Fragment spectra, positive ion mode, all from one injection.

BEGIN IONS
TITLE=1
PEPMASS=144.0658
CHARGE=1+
56.0498 5 C3H6N+ loss of C3H4O3
62.9293 18
68.0497 5 C4H6N+ loss of C2H4O3
69.0337 3
70.0653 31 C4H8N+ loss of C2H2O3
71.0493 24 C4H7O+ loss of C2H3NO2
74.0238 2
74.0602 6 C3H8NO+ loss of C3H2O2
81.0336 5 C5H5O+ loss of CH5NO2
81.0700 4
83.0493 4
84.0445 6 C4H6NO+ loss of C2H4O2
85.0286 2
86.0966 4
98.0602 100 C5H8NO+ loss of CH2O2
98.0965 50
99.0442 12 C5H7O2+ loss of CH3NO
99.0634 6
99.0997 3
102.0550 3
121.9663 29
125.0711 4
126.0552 7 C6H8NO2+ loss of H2O
127.0392 2
144.0658 39 C6H10NO3+ precursor
END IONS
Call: Ion formula C6H10NO3+; adduct and structure open. Retention time: 9.3 min. Collision energy 53.

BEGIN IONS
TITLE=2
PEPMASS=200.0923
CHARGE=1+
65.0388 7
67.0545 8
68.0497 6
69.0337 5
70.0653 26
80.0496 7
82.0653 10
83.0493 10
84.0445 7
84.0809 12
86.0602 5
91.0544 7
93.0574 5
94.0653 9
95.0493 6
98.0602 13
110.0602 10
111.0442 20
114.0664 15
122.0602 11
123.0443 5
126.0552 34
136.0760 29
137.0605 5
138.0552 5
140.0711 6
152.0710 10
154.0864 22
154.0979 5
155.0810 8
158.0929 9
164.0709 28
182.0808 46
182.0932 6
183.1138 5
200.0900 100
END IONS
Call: Unassigned. Retention time: 9.1 min. Collision energy 53.

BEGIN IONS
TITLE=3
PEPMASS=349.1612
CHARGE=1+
65.0388 7 C5H5+
67.0544 8 C5H7+
68.0497 11 C4H6N+
69.0337 10 C4H5O+
70.0653 72 C4H8N+
79.0544 9 C6H7+
80.0496 11 C5H6N+
81.0336 26 C5H5O+
84.0446 9 C4H6NO+
84.0809 31 C5H10N+
86.0965 9 C5H12N+
91.0544 12 C7H7+
95.0493 9 C6H7O+
95.0603 8 C5H7N2+
96.0446 16 C5H6NO+
106.0654 8 C7H8N+
110.0603 9 C6H8NO+
112.0759 9 C6H10NO+
115.0544 12 C9H7+
130.0654 11 C9H8N+
130.0862 8 C6H12NO2+
136.0620 8
180.0813 11 C13H10N+
187.1085 14 C8H15N2O3+
196.0968 11 C10H14NO3+
208.0768 7
214.1077 12 C10H16NO4+
232.1179 8 C10H18NO5+
254.0815 14
265.1186 8 C13H17N2O4+ loss of CH8O4
271.1084 9
296.1115 8
313.1400 100 C14H21N2O6+ loss of 2 H2O
314.1448 14
331.1300 42
332.1306 15
END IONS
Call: Likely formula C14H24N2O8 ([M+H]+, ion C14H25N2O8+). Retention time: 9.2 min. Collision energy 53.

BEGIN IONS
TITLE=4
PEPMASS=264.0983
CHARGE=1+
68.0497 11 C4H6N+
70.0653 6 C4H8N+
80.0496 23 C5H6N+
81.0337 27 C5H5O+
81.0449 16 C4H5N2+
84.0808 5 C5H10N+
91.0545 5 C7H7+
94.0654 5 C6H8N+
95.0495 5 C6H7O+
95.0605 33 C5H7N2+
96.0445 4
103.0543 6 C8H7+
104.0488 4
107.0606 10 C6H7N2+
108.0447 4 C6H6NO+
118.0654 4 C8H8N+
130.0655 12 C9H8N+
131.0605 7 C8H7N2+
132.0686 11 C8H8N2+•
136.0620 18
145.0761 8 C9H9N2+
147.0918 11 C9H11N2+
157.0763 12 C10H9N2+
158.0717 5 C9H8N3+
172.0865 5 C10H10N3+ loss of C2H4O4
174.1031 59 C10H12N3+ loss of C2H2O4
175.1065 6
178.0985 4 C9H12N3O+ loss of C3H2O3
200.0824 21 C11H10N3O+ loss of CH2O2 + H2O
202.0981 22 C11H12N3O+ loss of CH2O3
218.0935 9 C11H12N3O2+ loss of CH2O2
221.0922 8 C11H13N2O3+ loss of HNCO
228.0764 7 C12H10N3O2+ loss of 2 H2O
246.0876 100 C12H12N3O3+ loss of H2O
246.1328 9
247.0899 15
END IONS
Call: Likely formula C12H13N3O4 ([M+H]+, ion C12H14N3O4+). Retention time: 9.3 min. Collision energy 53.
Candidates for C12H13N3O4 [M+H]+, with the chance of each: O=Cc1ccc(CO)n1C(Cc1cnc[nH]1)C(=O)O (in silico): 0.15; not listed: 0.85

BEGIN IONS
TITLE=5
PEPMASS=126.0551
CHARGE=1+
53.0389 1 C4H5+ loss of C2H3NO2
56.0498 1 C3H6N+ loss of C3H2O2
67.0181 2 C4H3O+ loss of C2H5NO
70.0653 1 C4H8N+ loss of C2O2
80.0496 3 C5H6N+ loss of CH2O2
81.0336 1 C5H5O+ loss of CH3NO
81.0448 1
83.0493 1 C5H7O+ loss of HNCO
83.0605 1
84.0445 12 C4H6NO+ loss of C2H2O
85.0478 1
96.0445 1 C5H6NO+ loss of CH2O
98.0602 1 C5H8NO+ loss of CO
108.0445 2 C6H6NO+ loss of H2O
109.0284 1 C6H5O2+ loss of NH3
109.0400 1
126.0552 100 C6H8NO2+ precursor
END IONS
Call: Ion formula C6H8NO2+; adduct and structure open. Retention time: 9.2 min. Collision energy 53.

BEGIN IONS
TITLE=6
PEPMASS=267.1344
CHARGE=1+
60.0446 3 C2H6NO+
65.0388 2 C5H5+
67.0544 12 C5H7+
68.0496 4 C4H6N+
69.0337 3 C4H5O+
70.0653 45 C4H8N+
80.0496 4 C5H6N+
84.0809 40 C5H10N+
85.0648 3 C5H9O+
86.0602 16 C4H8NO+
86.0966 3 C5H12N+
87.0442 2 C4H7O2+
91.0544 3 C7H7+
94.0652 3 C6H8N+
95.0494 3 C6H7O+
95.0604 3 C5H7N2+
96.0445 19 C5H6NO+
104.0709 3 C4H10NO2+
116.0707 3 C5H10NO2+
122.0966 3 C8H12N+
123.0442 11 C7H7O2+
126.0916 8 C7H12NO+
130.0865 16 C6H12NO2+
136.0619 4
162.0918 2 C10H12NO+
165.0550 6 C9H9O3+
172.0972 3 C8H14NO3+ loss of C5H5NO
178.0502 3 C9H8NO3+ loss of C4H11NO
206.1178 3 C12H16NO2+ loss of CH3NO2
222.1123 6 C12H16NO3+ loss of CH3NO
224.1285 5 C12H18NO3+ loss of HNCO
225.1232 2 C11H17N2O3+ loss of C2H2O
227.1026 3 C10H15N2O4+ loss of C3H4
248.0904 3
250.1068 2
267.1346 100 C13H19N2O4+ precursor
END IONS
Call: Likely formula C13H18N2O4 ([M+H]+, ion C13H19N2O4+). Retention time: 9.1 min. Collision energy 53.

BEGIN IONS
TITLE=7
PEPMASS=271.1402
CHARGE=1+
65.0388 2
69.0449 3 C3H5N2+
70.0653 50 C4H8N+
71.0494 6 C4H7O+
71.0687 2
72.0809 4 C4H10N+
74.0238 2 C2H4NO2+
79.0546 2
81.0336 3 C5H5O+
97.0762 2
98.0600 2 C5H8NO+
112.0758 3 C6H10NO+
114.0664 14 C4H8N3O+
116.0708 12 C5H10NO2+
127.0396 2
131.0612 2 C8H7N2+
133.0771 2 C8H9N2+
138.1022 2 C7H12N3+
139.0873 2
145.0762 2 C9H9N2+
147.0925 2 C9H11N2+
158.0813 7 C7H12NO3+
166.0978 39 C8H12N3O+
167.1014 3
168.1138 3 C8H14N3O+
175.0866 2 C10H11N2O+ loss of CH8N2O3
184.1087 3 C8H14N3O2+ loss of C3H5NO2
189.1027 3
211.1199 2 C9H15N4O2+ loss of C2H4O2
217.0979 4
225.1364 2
229.1297 18 C9H17N4O3+ loss of C2H2O
235.1086 5
253.1283 6
254.1016 4
271.1411 100 C11H19N4O4+ precursor
END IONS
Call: Likely formula C11H18N4O4 ([M+H]+, ion C11H19N4O4+). Class: Carboxylic acids and derivatives. Retention time: 9.3 min. Collision energy 53.
Candidates for C11H18N4O4 [M+H]+, with the chance of each: CC(=O)NC(CCCN=C1NC(=O)C(C)N1)C(=O)O (in silico): 0.16; not listed: 0.84

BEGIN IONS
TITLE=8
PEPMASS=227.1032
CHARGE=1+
56.0498 5 C3H6N+
65.0389 3
68.0497 3
69.0337 18 C4H5O+
70.0653 70 C4H8N+
71.0685 3
81.0336 18 C5H5O+
82.0652 4
84.0445 79 C4H6NO+
84.0809 5 C5H10N+
85.0479 3
94.0652 3
96.0445 3
99.0442 34 C5H7O2+
100.0476 2
100.1122 37
110.0602 4 C6H8NO+
111.0442 3
112.0394 3
116.0708 100 C5H10NO2+
117.0549 13 C5H9O3+
117.0741 6
121.0762 3
126.0553 5 C6H8NO2+
138.0549 3
140.0345 10 C6H6NO3+ loss of C4H9NO
149.1077 3
181.0976 13 C9H13N2O2+ loss of CH2O2
184.0605 6 C8H10NO4+ loss of C2H5N
208.0972 3
209.0928 17 C10H13N2O3+ loss of H2O
209.1290 9
209.1649 8
210.0765 4 C10H12NO4+ loss of NH3
210.1131 4
227.1031 48 C10H15N2O4+ precursor
END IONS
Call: Likely formula C10H14N2O4 ([M+H]+, ion C10H15N2O4+). Class: Carboxylic acids and derivatives. Retention time: 9.2 min. Collision energy 53.

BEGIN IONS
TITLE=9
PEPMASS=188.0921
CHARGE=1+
53.0389 4
60.0447 5 C2H6NO+
65.0388 3
67.0418 3
69.0337 5 C4H5O+
70.0289 5 C3H4NO+
70.0653 10 C4H8N+
72.0446 9 C3H6NO+
80.0497 4 C5H6N+
81.0336 100 C5H5O+
82.0369 6
82.0653 15 C5H8N+
83.0493 6 C5H7O+
84.0446 3
86.0602 2
86.0966 23 C5H12N+
96.0081 4
98.0602 14 C5H8NO+ loss of C3H6O3
99.0441 2
110.0602 51 C6H8NO+ loss of C2H6O3
111.0442 7 C6H7O2+ loss of C2H7NO2
111.0634 4
112.0756 2
113.0347 37
114.0381 3
128.0709 7 C6H10NO2+ loss of C2H4O2
129.0548 10 C6H9O3+ loss of C2H5NO
132.1021 12 C6H14NO2+ loss of C2O2
140.0709 51 C7H10NO2+ loss of CH4O2
141.0749 4
142.0866 11 C7H12NO2+ loss of CH2O2
143.1182 11
146.0812 2
152.0709 20 C8H10NO2+ loss of 2 H2O
170.0815 15 C8H12NO3+ loss of H2O
188.0923 14 C8H14NO4+ precursor
END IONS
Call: Ion formula C8H14NO4+; adduct and structure open. Retention time: 9.3 min. Collision energy 53.

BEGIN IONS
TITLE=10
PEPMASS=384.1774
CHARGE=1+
56.0497 8 C3H6N+
65.0388 7 C5H5+
67.0545 16 C5H7+
68.0496 10 C4H6N+
70.0653 45 C4H8N+
72.0810 8 C4H10N+
79.0544 8 C6H7+
80.0496 13 C5H6N+
81.0337 11 C5H5O+
82.0653 11 C5H8N+
84.0809 91 C5H10N+
86.0967 8 C5H12N+
91.0543 12 C7H7+
94.0653 9 C6H8N+
95.0493 8 C6H7O+
95.0605 7 C5H7N2+
110.0715 11 C5H8N3+
116.0708 15 C5H10NO2+
120.0812 9 C8H10N+
123.0441 7 C7H7O2+
127.0395 7 C6H7O3+
128.0709 7 C6H10NO2+
130.0866 13 C6H12NO2+
192.1018 8 C11H14NO2+
202.0869 34 C12H12NO2+
219.1132 38 C12H15N2O2+
244.0971 27 C14H14NO3+
261.1237 17 C14H17N2O3+
265.1188 37 C13H17N2O4+
289.1182 8 C15H17N2O4+ loss of C2H9NO3
306.1451 10 C15H20N3O4+ loss of C2H6O3
307.1288 100 C15H19N2O5+ loss of C2H7NO2
308.1328 18
349.1402 27 C17H21N2O6+ loss of H2O + NH3
367.1532 14
384.1768 18 C17H26N3O7+ precursor
END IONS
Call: C17H26N3O7+ fits the precursor and fragments; [M+H]+ of C17H25N3O7. Structure not assigned. Retention time: 9.2 min. Collision energy 53.

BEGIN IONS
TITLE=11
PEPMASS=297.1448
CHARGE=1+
60.0448 2 C2H6NO+
65.0388 2 C5H5+
67.0544 8 C5H7+
69.0337 3 C4H5O+
70.0653 5 C4H8N+
79.0544 2 C6H7+
80.0496 4 C5H6N+
81.0336 4 C5H5O+
83.0493 4 C5H7O+
84.0809 24 C5H10N+
85.0648 2 C5H9O+
86.0966 4 C5H12N+
91.0544 3 C7H7+
94.0652 3 C6H8N+
95.0493 2 C6H7O+
95.0605 2 C5H7N2+
99.0442 2 C5H7O2+
108.0445 6 C6H6NO+
111.0442 11 C6H7O2+
122.0602 2 C7H8NO+
126.0552 21 C6H8NO2+
126.0914 3 C7H12NO+
130.0865 8 C6H12NO2+
150.0916 2 C9H12NO+
152.0569 3
166.0500 3 C8H8NO3+
186.0769 4 C8H12NO4+
191.1184 12 C11H15N2O+
243.0868 2
251.1393 6 C13H19N2O3+ loss of CH2O2
254.1498 4
261.0984 3
279.1354 3
280.1202 3
280.1555 2
297.1449 100 C14H21N2O5+ precursor
END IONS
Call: Ion formula C14H21N2O5+; adduct and structure open. Retention time: 9.1 min. Collision energy 53.

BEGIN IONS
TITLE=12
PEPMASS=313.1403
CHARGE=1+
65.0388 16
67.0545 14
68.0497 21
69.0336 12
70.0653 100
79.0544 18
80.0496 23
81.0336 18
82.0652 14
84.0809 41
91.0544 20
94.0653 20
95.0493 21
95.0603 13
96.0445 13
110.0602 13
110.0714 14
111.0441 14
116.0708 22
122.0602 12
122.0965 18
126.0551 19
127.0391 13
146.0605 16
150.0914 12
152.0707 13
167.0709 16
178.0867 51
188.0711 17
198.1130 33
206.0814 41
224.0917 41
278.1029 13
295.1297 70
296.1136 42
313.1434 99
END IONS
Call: Unknown. Retention time: 9.1 min. Collision energy 53.

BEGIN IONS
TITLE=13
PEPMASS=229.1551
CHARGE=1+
58.0654 6 C3H8N+
60.0810 4 C3H10N+
68.0496 3 C4H6N+
69.0338 1
70.0653 44 C4H8N+
71.0686 3
81.0337 3 C5H5O+
84.0446 3 C4H6NO+
86.0602 2 C4H8NO+
94.0652 2
96.0809 4 C6H10N+
97.0284 1
98.0602 5 C5H8NO+
110.0604 1
111.0443 2 C6H7O2+
113.0709 2 C5H9N2O+
114.0551 2 C5H8NO2+
114.0665 2
116.0707 2 C5H10NO2+
117.0740 1
123.0680 1
124.0759 2 C7H10NO+
126.0551 1
142.0866 13 C7H12NO2+ loss of C4H9NO
152.0710 2 C8H10NO2+ loss of C3H11NO
164.0710 1
170.0814 1
182.0814 2
184.0432 3
184.0608 2
187.1081 2 C8H15N2O3+ loss of C3H6
194.0819 5
200.0926 1
211.1079 1
212.0909 3
229.1549 100 C11H21N2O3+ precursor
END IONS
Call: Ion formula C11H21N2O3+; adduct and structure open. Class: Carboxylic acids and derivatives. Retention time: 9.3 min. Collision energy 53.

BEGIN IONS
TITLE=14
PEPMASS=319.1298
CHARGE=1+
65.0388 9 C5H5+
67.0544 13 C5H7+
68.0498 10 C4H6N+
70.0653 29 C4H8N+
72.0809 9 C4H10N+
79.0544 9 C6H7+
80.0496 10 C5H6N+
81.0336 14 C5H5O+
82.0653 7 C5H8N+
84.0444 9 C4H6NO+
84.0809 43 C5H10N+
86.0966 15 C5H12N+
91.0543 12 C7H7+
94.0653 10 C6H8N+
95.0492 11 C6H7O+
95.0606 8 C5H7N2+
96.0445 8 C5H6NO+
103.0546 9 C8H7+
127.0392 25 C6H7O3+
130.0655 10 C9H8N+
130.0867 10 C6H12NO2+
131.0490 11 C9H7O+
146.0604 19 C9H8NO+
147.0919 9 C9H11N2+
149.1076 8 C9H13N2+
152.0710 15 C8H10NO2+
169.0605 7 C7H9N2O3+
192.0667 13 C10H10NO3+
211.0872 72 C13H11N2O+
212.0908 11
223.0871 10 C14H11N2O+ loss of C2H8O4
224.1053 7 C12H16O4+•
300.1438 10
301.1178 64 C16H17N2O4+ loss of H2O
302.1211 17
319.1294 100 C16H19N2O5+ precursor
END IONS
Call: Ion C16H19N2O5+; neutral C16H18N2O5, RDBE 9; structure open. Retention time: 9.1 min. Collision energy 53.

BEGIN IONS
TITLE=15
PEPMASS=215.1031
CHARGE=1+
61.0286 4 C2H5O2+
65.0388 6 C5H5+
66.0340 4 C4H4N+
70.0653 5 C4H8N+
72.0809 6 C4H10N+
79.0543 6 C6H7+
80.0496 6 C5H6N+
81.0449 4 C4H5N2+
92.0494 4 C6H6N+
94.0526 3
94.0653 4 C6H8N+
95.0603 3 C5H7N2+
96.0444 4 C5H6NO+
106.0653 8 C7H8N+
107.0606 12 C6H7N2+
110.0599 3 C6H8NO+
118.0525 3
121.0764 3 C7H9N2+ loss of C2H6O4
126.0916 5 C7H12NO+ loss of C2H3NO3
131.0606 6 C8H7N2+ loss of CH8O4
132.0685 7 C8H8N2+•
133.0763 18 C8H9N2+ loss of CH6O4
134.0604 5 C8H8NO+ loss of CH7NO3
135.0552 3 C7H7N2O+ loss of C2H8O3
137.0711 20 C7H9N2O+ loss of C2H6O3
149.0711 5 C8H9N2O+ loss of CH6O3
151.0869 5 C8H11N2O+ loss of CH2O2 + H2O
153.0660 4 C7H9N2O2+ loss of C2H6O2
161.0713 26 C9H9N2O+ loss of 3 H2O
162.0752 3
167.0820 5 C8H11N2O2+ loss of CH4O2
179.0820 57 C9H11N2O2+ loss of 2 H2O
180.0854 5
197.0927 46 C9H13N2O3+ loss of H2O
198.0965 5
215.1031 100 C9H15N2O4+ precursor
END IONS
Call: Likely formula C9H14N2O4 ([M+H]+, ion C9H15N2O4+). Retention time: 9.2 min. Collision energy 53.

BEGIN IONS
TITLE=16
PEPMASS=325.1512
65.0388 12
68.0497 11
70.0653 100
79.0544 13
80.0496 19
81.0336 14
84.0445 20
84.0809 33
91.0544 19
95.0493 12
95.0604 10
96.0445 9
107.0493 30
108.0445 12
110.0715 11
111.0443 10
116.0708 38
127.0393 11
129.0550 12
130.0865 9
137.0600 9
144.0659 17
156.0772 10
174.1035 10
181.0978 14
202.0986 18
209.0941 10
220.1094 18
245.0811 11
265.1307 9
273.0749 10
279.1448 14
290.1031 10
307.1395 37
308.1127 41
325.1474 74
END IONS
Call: No confident match or formula. Retention time: 9.2 min. Collision energy 53.

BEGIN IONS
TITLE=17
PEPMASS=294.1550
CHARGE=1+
67.0530 5
69.0322 6
70.0638 10
79.0528 4
80.0480 5
81.0321 8
84.0794 21
85.0270 6
86.0950 25
86.1009 5
88.0379 14
91.0527 8
94.0636 6
95.0590 5
96.0429 5
97.0270 6
108.0429 4
110.0699 5
127.0376 4
130.0655 5 C9H8N+
130.0865 10 C6H12NO2+
132.1022 12 C6H14NO2+
144.1022 11 C7H14NO2+
145.0762 4
164.1073 10 C10H14NO+
210.1130 23 C11H16NO3+ loss of CH8O4
212.1284 7 C11H18NO3+ loss of CH6O4
230.1389 48 C11H20NO4+ loss of CH2O2 + H2O
231.1419 7
248.1496 11 C11H22NO5+ loss of CH2O2
258.1342 33 C12H20NO5+ loss of 2 H2O
259.1371 4
276.1447 100 C12H22NO6+ loss of H2O
277.1190 37
277.1486 15
294.1547 9 C12H24NO7+ precursor
END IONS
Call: Ion formula C12H24NO7+; adduct and structure open. Retention time: 9.1 min. Collision energy 53.

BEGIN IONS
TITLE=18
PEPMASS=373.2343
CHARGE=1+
67.0545 11 C5H7+
70.0653 47 C4H8N+
72.0810 13 C4H10N+
79.0544 9 C6H7+
80.0496 10 C5H6N+
81.0336 14 C5H5O+
82.0653 14 C5H8N+
83.0493 11 C5H7O+
83.0856 10 C6H11+
84.0446 17 C4H6NO+
84.0809 77 C5H10N+
86.0965 36 C5H12N+
91.0545 12 C7H7+
94.0653 9 C6H8N+
100.0759 11 C5H10NO+
100.1122 36 C6H14N+
111.0442 25 C6H7O2+
116.0708 16 C5H10NO2+
128.0708 25 C6H10NO2+
129.1025 29 C6H13N2O+
130.0865 10 C6H12NO2+
140.0707 11 C7H10NO2+
147.0766 9 C5H11N2O3+
147.1129 9 C6H15N2O2+
182.1545 43 C11H20NO+
210.1494 100 C12H20NO2+
211.1527 12
227.1762 9 C12H23N2O2+
228.1596 30 C12H22NO3+
245.1865 9 C12H25N2O3+
337.2124 47 C18H29N2O4+ loss of 2 H2O
338.2148 13
355.2234 59 C18H31N2O5+ loss of H2O
356.1405 13
356.2250 13
373.2334 21 C18H33N2O6+ precursor
END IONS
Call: Likely formula C18H32N2O6 ([M+H]+, ion C18H33N2O6+). Retention time: 9.1 min. Collision energy 53.
Candidates for C18H32N2O6 [M+H]+, with the chance of each: O=C(O)CCCCC(=O)NCCCCCCNC(=O)CCCCC(=O)O: 0.26; not listed: 0.74

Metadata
Source given for the study: Mus musculus
MS platform: Thermo Q Exactive Orbitrap
Sample metadata: chromatography: HILIC; Merck SeQuant ZIC-pHILIC (150 x 2.1mm,5um); material: Feces
Title: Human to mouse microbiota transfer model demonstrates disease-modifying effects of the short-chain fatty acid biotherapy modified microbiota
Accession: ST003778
